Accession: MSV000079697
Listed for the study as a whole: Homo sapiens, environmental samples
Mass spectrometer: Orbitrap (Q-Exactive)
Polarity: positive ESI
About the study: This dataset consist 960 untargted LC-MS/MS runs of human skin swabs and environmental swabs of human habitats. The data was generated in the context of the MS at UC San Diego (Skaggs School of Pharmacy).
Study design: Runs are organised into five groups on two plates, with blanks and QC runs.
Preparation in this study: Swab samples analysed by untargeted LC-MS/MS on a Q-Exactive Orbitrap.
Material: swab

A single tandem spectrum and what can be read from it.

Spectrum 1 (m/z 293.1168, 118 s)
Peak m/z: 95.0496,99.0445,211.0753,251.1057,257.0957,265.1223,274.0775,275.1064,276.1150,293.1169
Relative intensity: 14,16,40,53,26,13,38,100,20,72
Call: Likely formula C19H16O3 ([M+H]+, ion C19H17O3+).
Annotated peaks: 95.0496 C6H7O+; 99.0445 C5H7O2+; 211.0753 C14H11O2+ (loss of C5H6O); 251.1057 C17H15O2+ (loss of C2H2O); 257.0957 C19H13O+ (loss of 2 H2O); 265.1223 C18H17O2+ (loss of CO); 275.1064 C19H15O2+ (loss of H2O); 276.1150 C19H16O2+•; 293.1169 C19H17O3+ (precursor)
